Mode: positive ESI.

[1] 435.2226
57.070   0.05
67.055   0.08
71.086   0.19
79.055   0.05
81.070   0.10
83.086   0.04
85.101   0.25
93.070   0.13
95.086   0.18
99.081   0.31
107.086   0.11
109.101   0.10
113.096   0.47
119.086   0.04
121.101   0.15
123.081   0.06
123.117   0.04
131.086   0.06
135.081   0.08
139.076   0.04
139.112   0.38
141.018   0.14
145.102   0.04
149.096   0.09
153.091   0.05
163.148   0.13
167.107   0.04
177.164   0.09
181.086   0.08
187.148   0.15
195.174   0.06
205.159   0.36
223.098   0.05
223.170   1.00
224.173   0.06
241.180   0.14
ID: Likely formula C20H34O10 ([M+H]+, ion C20H35O10+). Likely class: Fatty Acyls. Retention 3.2 min.
Peak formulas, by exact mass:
241.180: C14H25O3+
223.170: C14H23O2+
223.098: C12H15O4+
205.159: C14H21O+
195.174: C13H23O+
187.148: C14H19+
181.086: C10H13O3+
177.164: C13H21+
163.148: C12H19+
153.091: C9H13O2+
149.096: C10H13O+
145.102: C11H13+
141.018: C6H5O4+
139.112: C9H15O+
135.081: C9H11O+
131.086: C10H11+
123.081: C8H11O+
121.101: C9H13+
113.096: C7H13O+
109.101: C8H13+
107.086: C8H11+
99.081: C6H11O+
95.086: C7H11+
93.070: C7H9+
85.101: C6H13+
81.070: C6H9+
79.055: C6H7+
71.086: C5H11+
67.055: C5H7+
57.070: C4H9+

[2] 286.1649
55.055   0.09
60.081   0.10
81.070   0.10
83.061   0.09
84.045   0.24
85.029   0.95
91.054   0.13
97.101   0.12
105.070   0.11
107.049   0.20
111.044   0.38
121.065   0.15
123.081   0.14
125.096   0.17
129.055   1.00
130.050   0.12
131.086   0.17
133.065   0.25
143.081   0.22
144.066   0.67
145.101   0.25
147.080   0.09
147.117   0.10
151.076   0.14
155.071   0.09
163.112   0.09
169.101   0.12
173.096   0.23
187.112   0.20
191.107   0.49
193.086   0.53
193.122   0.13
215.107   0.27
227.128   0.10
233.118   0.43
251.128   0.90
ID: CAR 7:2;O, C14H23NO5, [M+H]+; acylcarnitine by its class-specific fragments. The places of the oxygens and of any double bond are not determined. Retention 3.1 min.
Peak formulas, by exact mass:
251.128: C14H19O4+ loss of H2O + NH3
233.118: C14H17O3+ loss of 2 H2O + NH3
227.128: C12H19O4+ loss of C2H5NO
215.107: C14H15O2+ loss of H9NO3
193.122: C12H17O2+ loss of C2H7NO3
193.086: C11H13O3+ loss of C3H11NO2
191.107: C12H15O2+ loss of C2H9NO3
187.112: C13H15O+ loss of CH9NO4
173.096: C12H13O+
169.101: C13H13+
163.112: C11H15O+
155.071: C8H11O3+
151.076: C9H11O2+
147.117: C11H15+
147.080: C10H11O+
145.101: C11H13+
144.066: C6H10NO3+
133.065: C9H9O+
131.086: C10H11+
130.050: C5H8NO3+
129.055: C6H9O3+
125.096: C8H13O+
123.081: C8H11O+
121.065: C8H9O+
111.044: C6H7O2+
107.049: C7H7O+
105.070: C8H9+
97.101: C7H13+
91.054: C7H7+
85.029: C4H5O2+
84.045: C4H6NO+
81.070: C6H9+
60.081: C3H10N+
55.055: C4H7+

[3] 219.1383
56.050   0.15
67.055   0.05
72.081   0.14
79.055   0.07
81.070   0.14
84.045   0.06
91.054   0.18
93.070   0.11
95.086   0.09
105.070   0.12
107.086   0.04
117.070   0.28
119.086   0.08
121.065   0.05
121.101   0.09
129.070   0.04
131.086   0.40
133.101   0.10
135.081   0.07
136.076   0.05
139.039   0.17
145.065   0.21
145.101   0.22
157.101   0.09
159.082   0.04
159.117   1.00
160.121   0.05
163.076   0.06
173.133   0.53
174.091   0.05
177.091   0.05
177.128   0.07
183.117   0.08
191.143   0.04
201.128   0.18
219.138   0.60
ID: Ion formula C14H19O2+; adduct and structure open. Retention 3.2 min.
Peak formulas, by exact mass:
219.138: precursor
201.128: C14H17O+ loss of H2O
183.117: C14H15+ loss of 2 H2O
177.128: C12H17O+ loss of C2H2O
177.091: C11H13O2+ loss of C3H6
173.133: C13H17+ loss of CH2O2
163.076: C10H11O2+ loss of C4H8
159.117: C12H15+ loss of C2H4O2
157.101: C12H13+ loss of C2H6O2
145.101: C11H13+ loss of C3H6O2
145.065: C10H9O+ loss of C4H10O
135.081: C9H11O+ loss of C5H8O
133.101: C10H13+ loss of C4H6O2
131.086: C10H11+ loss of C4H8O2
121.101: C9H13+ loss of C5H6O2
121.065: C8H9O+ loss of C6H10O
119.086: C9H11+
117.070: C9H9+
107.086: C8H11+
105.070: C8H9+
95.086: C7H11+
93.070: C7H9+
91.054: C7H7+
81.070: C6H9+
79.055: C6H7+
67.055: C5H7+

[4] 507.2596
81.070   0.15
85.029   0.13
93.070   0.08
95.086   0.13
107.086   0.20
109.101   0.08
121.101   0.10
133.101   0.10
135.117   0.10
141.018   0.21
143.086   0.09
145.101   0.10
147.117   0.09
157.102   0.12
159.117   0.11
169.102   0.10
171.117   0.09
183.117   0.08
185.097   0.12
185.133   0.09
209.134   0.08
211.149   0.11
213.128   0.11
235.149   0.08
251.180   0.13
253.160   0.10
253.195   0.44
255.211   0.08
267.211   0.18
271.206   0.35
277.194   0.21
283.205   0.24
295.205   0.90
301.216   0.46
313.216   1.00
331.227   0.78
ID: Ion formula C27H39O9+; adduct and structure open. Retention 3.2 min.
Peak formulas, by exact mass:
331.227: C21H31O3+
313.216: C21H29O2+
301.216: C20H29O2+
295.205: C21H27O+
283.205: C20H27O+
271.206: C19H27O+
267.211: C20H27+
255.211: C19H27+
253.195: C19H25+
253.160: C18H21O+
251.180: C19H23+
235.149: C18H19+
213.128: C15H17O+
211.149: C16H19+
209.134: C16H17+
185.133: C14H17+
185.097: C13H13O+
183.117: C14H15+
171.117: C13H15+
169.102: C13H13+
159.117: C12H15+
157.102: C12H13+
147.117: C11H15+
145.101: C11H13+
143.086: C11H11+
141.018: C6H5O4+
135.117: C10H15+
133.101: C10H13+
121.101: C9H13+
109.101: C8H13+
107.086: C8H11+
95.086: C7H11+
93.070: C7H9+
85.029: C4H5O2+
81.070: C6H9+
Structure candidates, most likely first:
Cortolone-3-glucuronide, CC12CC(OC3OC(C(=O)O)C(O)C(O)C3O)CCC1CCC1C2C(=O)CC2(C)C1CCC2(O)C(O)CO as [M+H-2H2O]+, p=0.18
CC12CCC(OC3OC(C(=O)O)C(O)C(O)C3O)CC1CCC1C2C(O)CC2(C)C1CCC2(O)C(=O)CO as [M+H-2H2O]+, p=0.11
CC12CC(=O)C3C(CCC4CC(OC5OC(C(=O)O)C(O)C(O)C5O)CCC43C)C1CCC2C(=O)CO as [M+H-H2O]+, p=0.06
CC12CC(=O)C3C(CCC4CC(O)CCC43C)C1CCC2C(=O)COC1OC(C(=O)O)C(O)C(O)C1O as [M+H-H2O]+, p=0.04
not listed, p=0.61

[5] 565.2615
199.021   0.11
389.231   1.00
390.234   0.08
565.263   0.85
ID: Likely formula C27H42O11 ([M+Na]+, ion C27H42NaO11+). Retention 3.2 min.
Peak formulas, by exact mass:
565.263: precursor
389.231: C21H34NaO5+
199.021: C6H8NaO6+
Structure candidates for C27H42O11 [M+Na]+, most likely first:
Cortolone-3-glucuronide, CC12CC(OC3OC(C(=O)O)C(O)C(O)C3O)CCC1CCC1C2C(=O)CC2(C)C1CCC2(O)C(O)CO, p=0.21
CC12CCC(O)CC1CCC1C2C(O)CC2(C)C1CCC2(O)C(=O)COC1OC(C(=O)O)C(O)C(O)C1O, p=0.11
CC12CCC(OC3OC(C(=O)O)C(O)C(O)C3O)CC1CCC1C2C(O)CC2(C)C1CCC2(O)C(=O)CO, p=0.08
CC12CC(=O)C(OC3OC(C(=O)O)C(O)C(O)C3O)CC1CCC1C2C(O)CC2(C)C1CCC2(O)CCO, p=0.05
not listed, p=0.55

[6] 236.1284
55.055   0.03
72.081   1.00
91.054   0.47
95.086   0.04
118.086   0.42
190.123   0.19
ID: C13H17NO3, [M+H]+, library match (level 2). SMILES N(C(=O)Cc1ccccc1)C(C(=O)O)C(C)C Isomers are not excluded. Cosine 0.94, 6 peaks. Retention 3.1 min.
Peak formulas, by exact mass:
190.123: C12H16NO+ loss of CH2O2
118.086: C5H12NO2+ from *NC(C(=O)O)C(C)C
91.054: C7H7+ benzyl/tropylium
72.081: C4H10N+ valine immonium
55.055: C4H7+

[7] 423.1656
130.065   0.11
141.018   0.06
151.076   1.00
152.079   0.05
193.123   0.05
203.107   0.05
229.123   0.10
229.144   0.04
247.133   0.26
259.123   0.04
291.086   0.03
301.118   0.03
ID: Ion formula C21H27O9+; adduct and structure open. Retention 3.1 min.
Peak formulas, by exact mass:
247.133: C15H19O3+
229.123: C15H17O2+
203.107: C13H15O2+
193.123: C12H17O2+
151.076: C9H11O2+
141.018: C6H5O4+

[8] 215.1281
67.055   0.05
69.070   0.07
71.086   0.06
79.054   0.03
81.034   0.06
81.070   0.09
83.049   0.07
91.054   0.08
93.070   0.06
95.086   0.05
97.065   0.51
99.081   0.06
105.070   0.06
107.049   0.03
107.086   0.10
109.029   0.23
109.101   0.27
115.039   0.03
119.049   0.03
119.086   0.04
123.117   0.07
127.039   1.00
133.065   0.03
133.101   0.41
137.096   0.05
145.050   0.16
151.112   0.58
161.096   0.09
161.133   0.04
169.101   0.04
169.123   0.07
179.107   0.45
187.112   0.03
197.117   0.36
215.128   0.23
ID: Likely formula C11H18O4 ([M+H]+, ion C11H19O4+). Retention 3.2 min.
Peak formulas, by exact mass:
215.128: precursor
197.117: C11H17O3+ loss of H2O
179.107: C11H15O2+ loss of 2 H2O
169.123: C10H17O2+ loss of CH2O2
161.096: C11H13O+ loss of 3 H2O
151.112: C10H15O+ loss of CH2O2 + H2O
145.050: C6H9O4+ loss of C5H10
137.096: C9H13O+ loss of C2H6O3
133.101: C10H13+ loss of CH6O4
127.039: C6H7O3+ loss of C5H12O
123.117: C9H15+ loss of C2H4O4
119.086: C9H11+ loss of C2H8O4
109.101: C8H13+
109.029: C6H5O2+
107.086: C8H11+
105.070: C8H9+
99.081: C6H11O+
97.065: C6H9O+
95.086: C7H11+
93.070: C7H9+
91.054: C7H7+
83.049: C5H7O+
81.070: C6H9+
81.034: C5H5O+
71.086: C5H11+
69.070: C5H9+
67.055: C5H7+

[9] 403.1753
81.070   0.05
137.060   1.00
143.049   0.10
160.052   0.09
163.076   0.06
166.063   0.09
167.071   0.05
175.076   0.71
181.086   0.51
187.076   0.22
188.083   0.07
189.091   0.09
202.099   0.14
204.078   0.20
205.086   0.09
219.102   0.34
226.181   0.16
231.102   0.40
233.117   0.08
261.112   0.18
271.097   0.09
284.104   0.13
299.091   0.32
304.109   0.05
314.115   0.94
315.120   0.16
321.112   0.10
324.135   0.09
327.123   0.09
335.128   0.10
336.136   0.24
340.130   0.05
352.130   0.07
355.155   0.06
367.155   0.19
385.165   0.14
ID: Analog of aschantin (COc1cc(C2OCC3C(c4ccc5c(c4)OCO5)OCC23)cc(OC)c1OC); mass difference +2.0157, +H2. Formula C22H26O7, [M+H]+. Most simply two more hydrogens (a reduced form), position undetermined. The scaffold is a hypothesis. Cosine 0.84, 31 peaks. Retention 3.2 min.
Peak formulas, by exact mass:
385.165: C22H25O6+ loss of H2O
367.155: C22H23O5+ loss of 2 H2O
355.155: C21H23O5+ loss of CH4O2
336.136: C21H20O4+•
335.128: C21H19O4+ loss of CH8O3
327.123: C19H19O5+ loss of C3H8O2
321.112: C20H17O4+ loss of C2H10O3
314.115: C18H18O5+•
299.091: C17H15O5+
284.104: C17H16O4+•
261.112: C15H17O4+
233.117: C14H17O3+
231.102: C14H15O3+
219.102: C13H15O3+
205.086: C12H13O3+
204.078: C12H12O3+•
202.099: C13H14O2+•
189.091: C12H13O2+
187.076: C12H11O2+
181.086: C10H13O3+
175.076: C11H11O2+
163.076: C10H11O2+
143.049: C10H7O+
137.060: C8H9O2+

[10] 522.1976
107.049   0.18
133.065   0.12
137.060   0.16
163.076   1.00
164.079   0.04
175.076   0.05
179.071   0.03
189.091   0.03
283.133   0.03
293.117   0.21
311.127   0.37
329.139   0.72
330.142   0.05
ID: Likely formula C25H28O11 ([M+NH4]+, ion C25H32NO11+). Likely class: Lignan glycosides. Retention 3.0 min.
Peak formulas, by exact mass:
329.139: C19H21O5+
311.127: C19H19O4+
293.117: C19H17O3+
175.076: C11H11O2+
163.076: C10H11O2+
137.060: C8H9O2+
133.065: C9H9O+
107.049: C7H7O+

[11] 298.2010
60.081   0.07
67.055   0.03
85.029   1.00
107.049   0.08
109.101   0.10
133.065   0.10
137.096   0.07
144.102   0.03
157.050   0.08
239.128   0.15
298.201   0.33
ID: [M+H]+ of CAR 9:2, C16H27NO4 (rule-based lipid annotation). Retention 3.1 min.
Peak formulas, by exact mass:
298.201: precursor
239.128: C13H19O4+ loss of C3H9N
157.050: C7H9O4+
137.096: C9H13O+
133.065: C9H9O+
109.101: C8H13+
107.049: C7H7O+
85.029: C4H5O2+
60.081: C3H10N+

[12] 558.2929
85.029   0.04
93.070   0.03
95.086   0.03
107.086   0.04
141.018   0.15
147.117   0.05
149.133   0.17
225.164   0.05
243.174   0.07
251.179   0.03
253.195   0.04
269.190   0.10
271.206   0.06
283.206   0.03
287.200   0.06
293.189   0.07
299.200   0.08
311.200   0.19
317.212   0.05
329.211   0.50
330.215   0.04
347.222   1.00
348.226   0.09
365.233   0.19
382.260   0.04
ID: Likely formula C27H40O11 ([M+NH4]+, ion C27H44NO11+). Retention 3.2 min.
Peak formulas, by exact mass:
382.260: C21H36NO5+
365.233: C21H33O5+
347.222: C21H31O4+
329.211: C21H29O3+
317.212: C20H29O3+
299.200: C20H27O2+
293.189: C21H25O+
287.200: C19H27O2+
271.206: C19H27O+
269.190: C19H25O+
253.195: C19H25+
243.174: C17H23O+
225.164: C17H21+
149.133: C11H17+
147.117: C11H15+
141.018: C6H5O4+
Structure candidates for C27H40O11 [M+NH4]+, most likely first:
CC12CCC(OC3OC(C(=O)O)C(O)C(O)C3O)CC1CCC1C2C(=O)CC2(C)C1CCC2(O)C(=O)CO, p=0.30
CC12CCC(O)CC1CCC1C2C(=O)CC2(C)C1CCC2(O)C(=O)COC1OC(C(=O)O)C(O)C(O)C1O, p=0.19
not listed, p=0.51

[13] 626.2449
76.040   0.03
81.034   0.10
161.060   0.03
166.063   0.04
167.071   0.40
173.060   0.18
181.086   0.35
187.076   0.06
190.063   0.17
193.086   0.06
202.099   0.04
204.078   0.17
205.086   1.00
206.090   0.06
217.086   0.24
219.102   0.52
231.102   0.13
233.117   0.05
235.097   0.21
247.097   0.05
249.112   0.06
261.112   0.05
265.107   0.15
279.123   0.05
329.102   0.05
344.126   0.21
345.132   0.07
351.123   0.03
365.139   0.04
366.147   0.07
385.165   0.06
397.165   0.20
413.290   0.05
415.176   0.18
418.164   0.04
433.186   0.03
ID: Likely formula C29H36O14 ([M+NH4]+, ion C29H40NO14+). Likely class: Lignan glycosides. Retention 3.2 min.
Peak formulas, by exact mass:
415.176: C23H27O7+
397.165: C23H25O6+
385.165: C22H25O6+
344.126: C19H20O6+•
329.102: C18H17O6+
279.123: C15H19O5+
265.107: C14H17O5+
261.112: C15H17O4+
249.112: C14H17O4+
247.097: C14H15O4+
235.097: C13H15O4+
233.117: C14H17O3+
231.102: C14H15O3+
219.102: C13H15O3+
217.086: C13H13O3+
205.086: C12H13O3+
204.078: C12H12O3+•
193.086: C11H13O3+
190.063: C11H10O3+•
187.076: C12H11O2+
181.086: C10H13O3+
173.060: C11H9O2+
167.071: C9H11O3+
81.034: C5H5O+

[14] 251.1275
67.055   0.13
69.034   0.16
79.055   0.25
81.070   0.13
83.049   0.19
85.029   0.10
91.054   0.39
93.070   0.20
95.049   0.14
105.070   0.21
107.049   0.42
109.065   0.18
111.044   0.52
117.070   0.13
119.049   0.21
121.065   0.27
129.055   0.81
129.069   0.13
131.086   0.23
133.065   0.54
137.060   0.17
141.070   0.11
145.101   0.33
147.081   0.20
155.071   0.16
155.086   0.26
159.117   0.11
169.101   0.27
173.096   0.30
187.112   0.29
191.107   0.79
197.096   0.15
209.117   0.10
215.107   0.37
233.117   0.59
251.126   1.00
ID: Not annotated. Retention 3.2 min.

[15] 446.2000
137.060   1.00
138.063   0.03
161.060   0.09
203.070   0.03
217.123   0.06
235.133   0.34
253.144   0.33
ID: Likely formula C20H28O10 ([M+NH4]+, ion C20H32NO10+). Retention 3.0 min.
Peak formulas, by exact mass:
253.144: C14H21O4+
235.133: C14H19O3+
217.123: C14H17O2+
161.060: C10H9O2+
137.060: C8H9O2+

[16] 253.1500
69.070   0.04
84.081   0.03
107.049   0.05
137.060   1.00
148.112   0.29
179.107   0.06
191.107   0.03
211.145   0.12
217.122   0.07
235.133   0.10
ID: Unknown. Retention 3.0 min.

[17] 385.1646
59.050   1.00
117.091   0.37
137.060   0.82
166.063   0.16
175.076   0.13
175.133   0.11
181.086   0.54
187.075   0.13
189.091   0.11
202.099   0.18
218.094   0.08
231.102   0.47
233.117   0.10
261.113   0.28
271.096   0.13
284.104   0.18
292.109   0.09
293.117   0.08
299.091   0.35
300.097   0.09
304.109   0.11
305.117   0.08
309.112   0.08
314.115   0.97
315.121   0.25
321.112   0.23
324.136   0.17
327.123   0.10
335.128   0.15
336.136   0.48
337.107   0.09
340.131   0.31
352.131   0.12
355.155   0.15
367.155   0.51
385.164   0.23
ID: Ion formula C22H25O6+; adduct and structure open. Retention 3.2 min.
Peak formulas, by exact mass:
385.164: precursor
367.155: C22H23O5+ loss of H2O
355.155: C21H23O5+ loss of CH2O
352.131: C21H20O5+•
340.131: C20H20O5+•
337.107: C20H17O5+ loss of C2H8O
336.136: C21H20O4+•
335.128: C21H19O4+ loss of CH6O2
327.123: C19H19O5+ loss of C3H6O
324.136: C20H20O4+•
321.112: C20H17O4+ loss of C2H8O2
314.115: C18H18O5+•
309.112: C19H17O4+ loss of C3H8O2
305.117: C20H17O3+ loss of C2H8O3
304.109: C20H16O3+•
299.091: C17H15O5+ loss of C5H10O
293.117: C19H17O3+ loss of C3H8O3
284.104: C17H16O4+•
271.096: C16H15O4+
261.113: C15H17O4+
233.117: C14H17O3+
231.102: C14H15O3+
202.099: C13H14O2+•
189.091: C12H13O2+
187.075: C12H11O2+
181.086: C10H13O3+
175.076: C11H11O2+
166.063: C9H10O3+•
137.060: C8H9O2+
117.091: C6H13O2+
59.050: C3H7O+

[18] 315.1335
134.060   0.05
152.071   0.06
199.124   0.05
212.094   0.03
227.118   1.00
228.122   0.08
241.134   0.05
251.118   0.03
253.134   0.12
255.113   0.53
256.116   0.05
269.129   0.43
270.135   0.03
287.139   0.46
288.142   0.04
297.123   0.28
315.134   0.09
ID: Likely formula C17H18N2O4 ([M+H]+, ion C17H19N2O4+). Retention 3.2 min.
Peak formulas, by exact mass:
315.134: precursor
297.123: C17H17N2O3+ loss of H2O
287.139: C16H19N2O3+ loss of CO
269.129: C16H17N2O2+ loss of CH2O2
255.113: C15H15N2O2+ loss of C2H4O2
253.134: C16H17N2O+ loss of CH2O3
241.134: C15H17N2O+ loss of C2H2O3
227.118: C14H15N2O+ loss of C3H4O3
199.124: C13H15N2+
152.071: C8H10NO2+
134.060: C8H8NO+
Structure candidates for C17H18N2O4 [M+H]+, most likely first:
C=CC1=C(C)C(=O)NC1=Cc1[nH]c(C=O)c(CCC(=O)O)c1C, p=0.27
C=CC1=C(C)C(=Cc2[nH]c(C=O)c(CCC(=O)O)c2C)NC1=O, p=0.06
not listed, p=0.67

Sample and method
Organism or sample type: Homo sapiens
Acquired on: Q Exactive
Sample metadata: extract: methanol; method: C18 positive ESI, Q Exactive; material: urine; clinical group: healthy
Study: Amerindians UrbanizationGradient
